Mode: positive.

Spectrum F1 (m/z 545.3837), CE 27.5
55.055 34 [C4H7+], 67.055 69 [C5H7+], 79.055 52 [C6H7+], 81.071 71 [C6H9+], 91.055 42 [C7H7+], 93.070 57 [C7H9+], 95.086 49 [C7H11+], 105.070 39 [C8H9+], 119.086 48 [C9H11+], 131.086 40 [C10H11+], 145.101 41 [C11H13+], 159.117 34 [C12H15+], 527.373 100 [C33H51O5+ (H2O lost)], 545.383 74 [precursor]
Assignment: Composition C33H53O6+; not identified further. Estimated probability 0.94.

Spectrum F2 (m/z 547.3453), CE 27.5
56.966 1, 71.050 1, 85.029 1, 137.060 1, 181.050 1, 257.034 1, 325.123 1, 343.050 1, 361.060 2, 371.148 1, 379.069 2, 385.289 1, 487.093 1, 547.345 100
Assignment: No confident match or formula.

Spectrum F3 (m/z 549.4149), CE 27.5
55.055 37 [C4H7+], 67.055 55 [C5H7+], 69.071 41 [C5H9+], 79.055 30 [C6H7+], 81.034 45 [C5H5O+], 81.071 63 [C6H9+], 83.086 40 [C6H11+], 91.055 33 [C7H7+], 93.070 27 [C7H9+], 95.086 43 [C7H11+], 109.102 28 [C8H13+], 193.122 52 [C12H17O2+], 211.133 48 [C12H19O3+], 549.416 100 [precursor]
Assignment: Composition C33H57O6+; not identified further. Likely class: Glycerolipids. Estimated probability 0.98.

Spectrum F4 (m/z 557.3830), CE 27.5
67.055 33 [C5H7+], 79.055 29 [C6H7+], 81.070 31 [C6H9+], 91.055 29 [C7H7+], 93.070 28 [C7H9+], 95.086 24 [C7H11+], 105.070 29 [C8H9+], 119.086 22 [C9H11+], 131.086 26 [C10H11+], 143.085 22 [C11H11+], 447.326 24 [C31H43O2+ (C3H10O4 lost)], 465.337 32 [C31H45O3+ (C3H8O3 lost)], 539.373 100 [C34H51O5+ (H2O lost)], 557.384 48 [precursor]
Assignment: Composition C34H53O6+; not identified further. Estimated probability 1.00.

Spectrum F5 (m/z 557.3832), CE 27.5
67.055 43 [C5H7+], 79.055 39 [C6H7+], 81.071 47 [C6H9+], 91.055 39 [C7H7+], 93.070 40 [C7H9+], 95.086 29 [C7H11+], 105.070 38 [C8H9+], 119.086 29 [C9H11+], 131.086 31 [C10H11+], 143.085 26 [C11H11+], 145.101 27 [C11H13+], 465.337 27 [C31H45O3+ (C3H8O3 lost)], 539.373 100 [C34H51O5+ (H2O lost)], 557.384 52 [precursor]
Assignment: Composition C34H53O6+; not identified further. Estimated probability 1.00.

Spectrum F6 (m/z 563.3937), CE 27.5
67.055 69 [C5H7+], 79.055 46 [C6H7+], 81.071 100 [C6H9+], 91.055 36 [C7H7+], 93.070 49 [C7H9+], 95.086 50 [C7H11+], 105.070 37 [C8H9+], 107.086 31 [C8H11+], 119.086 27 [C9H11+], 121.101 29 [C9H13+], 147.117 39 [C11H15+], 267.159 26 [C15H23O4+], 285.170 25 [C15H25O5+], 335.258 33 [C21H35O3+]
Assignment: Composition C33H55O7+; not identified further. Estimated probability 0.98.

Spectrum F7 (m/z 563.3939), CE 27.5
55.055 36 [C4H7+], 67.055 100 [C5H7+], 79.055 48 [C6H7+], 81.071 90 [C6H9+], 91.055 49 [C7H7+], 93.070 57 [C7H9+], 95.086 63 [C7H11+], 105.070 46 [C8H9+], 107.086 41 [C8H11+], 109.101 34 [C8H13+], 119.086 33 [C9H11+], 133.101 27 [C10H13+], 545.384 88 [C33H53O6+ (H2O lost)], 563.393 33 [precursor]
Assignment: Composition C33H55O7+; not identified further. Estimated probability 0.96.

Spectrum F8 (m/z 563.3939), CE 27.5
67.055 66 [C5H7+], 79.055 36 [C6H7+], 81.071 100 [C6H9+], 91.055 29 [C7H7+], 93.070 38 [C7H9+], 95.086 44 [C7H11+], 105.070 35 [C8H9+], 107.086 29 [C8H11+], 121.101 27 [C9H13+], 147.117 41 [C11H15+], 261.221 30 [C18H29O+], 267.159 32 [C15H23O4+], 285.169 33 [C15H25O5+], 335.258 42 [C21H35O3+]
Assignment: Composition C33H55O7+; not identified further. Estimated probability 0.98.

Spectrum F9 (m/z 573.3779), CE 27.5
55.055 41 [C4H7+], 67.055 82 [C5H7+], 79.055 100 [C6H7+], 81.070 84 [C6H9+], 91.055 84 [C7H7+], 93.070 85 [C7H9+], 95.050 31 [C6H7O+], 95.086 45 [C7H11+], 105.070 77 [C8H9+], 107.086 45 [C8H11+], 119.086 49 [C9H11+], 147.117 38 [C11H15+], 275.201 74 [C18H27O2+], 555.368 33 [C34H51O6+ (H2O lost)]
Assignment: Composition C34H53O7+; not identified further. Estimated probability 0.95.

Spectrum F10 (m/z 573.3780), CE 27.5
55.055 36 [C4H7+], 67.055 85 [C5H7+], 79.055 100 [C6H7+], 81.070 92 [C6H9+], 91.055 82 [C7H7+], 93.070 83 [C7H9+], 95.086 46 [C7H11+], 105.070 78 [C8H9+], 107.086 37 [C8H11+], 119.086 52 [C9H11+], 133.101 34 [C10H13+], 147.117 50 [C11H15+], 275.200 86 [C18H27O2+], 281.174 47 [C16H25O4+]
Assignment: Composition C34H53O7+; not identified further. Estimated probability 0.95.

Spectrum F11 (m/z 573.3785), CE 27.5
55.055 27 [C4H7+], 67.055 63 [C5H7+], 79.055 81 [C6H7+], 81.071 100 [C6H9+], 91.055 63 [C7H7+], 93.070 59 [C7H9+], 95.086 42 [C7H11+], 105.070 56 [C8H9+], 107.086 26 [C8H11+], 119.086 37 [C9H11+], 147.117 39 [C11H15+], 275.201 55 [C18H27O2+], 555.368 26 [C34H51O6+ (H2O lost)], 573.378 27 [precursor]
Assignment: Composition C34H53O7+; not identified further. Estimated probability 0.95.

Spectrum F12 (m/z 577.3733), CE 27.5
55.055 50 [C4H7+], 67.055 89 [C5H7+], 79.055 81 [C6H7+], 81.034 49 [C5H5O+], 81.071 100 [C6H9+], 91.055 85 [C7H7+], 93.070 67 [C7H9+], 95.050 48 [C6H7O+], 105.070 68 [C8H9+], 107.086 47 [C8H11+], 119.086 45 [C9H11+], 211.132 49 [C12H19O3+], 275.200 79 [C18H27O2+], 559.362 46 [C33H51O7+ (H2O lost)]
Assignment: Composition C33H53O8+; not identified further. Estimated probability 0.96.

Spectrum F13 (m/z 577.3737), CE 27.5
55.055 41 [C4H7+], 67.055 82 [C5H7+], 69.071 36 [C5H9+], 79.055 70 [C6H7+], 81.071 100 [C6H9+], 91.055 61 [C7H7+], 93.070 65 [C7H9+], 95.086 47 [C7H11+], 105.070 57 [C8H9+], 107.086 41 [C8H11+], 119.086 38 [C9H11+], 133.101 38 [C10H13+], 147.117 32 [C11H15+], 275.200 32 [C18H27O2+]
Assignment: Composition C33H53O8+; not identified further. Estimated probability 0.96.

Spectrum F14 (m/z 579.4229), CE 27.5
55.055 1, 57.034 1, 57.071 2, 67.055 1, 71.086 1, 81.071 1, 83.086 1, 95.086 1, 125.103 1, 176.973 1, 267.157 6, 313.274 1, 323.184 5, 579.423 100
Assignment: Not annotated.

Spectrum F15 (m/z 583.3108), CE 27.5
55.055 23 [C4H7+], 67.055 100 [C5H7+], 69.034 20 [C4H5O+], 79.055 20 [C6H7+], 81.034 82 [C5H5O+], 81.070 32 [C6H9+], 85.029 21 [C4H5O2+], 91.055 26 [C7H7+], 93.070 20 [C7H9+], 109.101 54 [C8H13+], 173.117 22 [C9H17O3+], 193.122 30 [C12H17O2+], 211.133 45 [C12H19O3+], 583.311 86 [precursor]
Assignment: Composition C30H47O11+; not identified further. Estimated probability 0.99.

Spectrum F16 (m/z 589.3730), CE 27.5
55.055 37 [C4H7+], 67.055 52 [C5H7+], 79.055 67 [C6H7+], 81.071 51 [C6H9+], 91.055 52 [C7H7+], 93.070 59 [C7H9+], 95.050 27 [C6H7O+], 95.086 29 [C7H11+], 105.070 44 [C8H9+], 119.086 29 [C9H11+], 273.185 29 [C18H25O2+], 281.174 41 [C16H25O4+], 291.195 100 [C18H27O3+], 571.363 75 [C34H51O7+ (H2O lost)]
Assignment: Composition C34H53O8+; not identified further. Estimated probability 0.95.

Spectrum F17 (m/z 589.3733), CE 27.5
67.055 88 [C5H7+], 79.055 100 [C6H7+], 81.070 95 [C6H9+], 91.055 94 [C7H7+], 93.070 86 [C7H9+], 95.086 45 [C7H11+], 105.070 75 [C8H9+], 107.086 45 [C8H11+], 133.101 48 [C10H13+], 253.143 46 [C14H21O4+], 273.185 51 [C18H25O2+], 281.174 47 [C16H25O4+], 291.195 77 [C18H27O3+], 571.362 56 [C34H51O7+ (H2O lost)]
Assignment: Composition C34H53O8+; not identified further. Estimated probability 0.95.

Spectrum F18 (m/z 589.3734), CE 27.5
67.055 88 [C5H7+], 79.055 83 [C6H7+], 81.071 79 [C6H9+], 91.055 77 [C7H7+], 93.070 76 [C7H9+], 95.050 54 [C6H7O+], 95.086 40 [C7H11+], 105.070 62 [C8H9+], 119.086 38 [C9H11+], 133.101 38 [C10H13+], 273.185 48 [C18H25O2+], 281.175 55 [C16H25O4+], 291.195 100 [C18H27O3+], 571.362 47 [C34H51O7+ (H2O lost)]
Assignment: Composition C34H53O8+; not identified further. Estimated probability 0.95.

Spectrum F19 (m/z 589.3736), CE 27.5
55.055 29 [C4H7+], 67.055 65 [C5H7+], 79.055 80 [C6H7+], 81.071 100 [C6H9+], 91.055 60 [C7H7+], 93.070 57 [C7H9+], 95.050 32 [C6H7O+], 95.086 30 [C7H11+], 105.070 50 [C8H9+], 107.086 33 [C8H11+], 119.086 33 [C9H11+], 273.185 26 [C18H25O2+], 281.174 23 [C16H25O4+], 291.196 50 [C18H27O3+]
Assignment: Composition C34H53O8+; not identified further. Estimated probability 0.95.

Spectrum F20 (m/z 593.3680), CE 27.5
55.055 47 [C4H7+], 67.055 74 [C5H7+], 79.055 69 [C6H7+], 81.034 60 [C5H5O+], 81.071 100 [C6H9+], 91.055 63 [C7H7+], 93.070 62 [C7H9+], 95.050 34 [C6H7O+], 95.086 37 [C7H11+], 105.070 47 [C8H9+], 107.086 35 [C8H11+], 119.086 40 [C9H11+], 123.081 40 [C8H11O+], 291.195 57 [C18H27O3+]
Assignment: Composition C33H53O9+; not identified further. Estimated probability 0.93.

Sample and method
Study organism: Cheniella glauca
MS platform: Q Exactive
Data set: Reference metabolome of Cheniella glauca, several tissues, redundant spectra removed
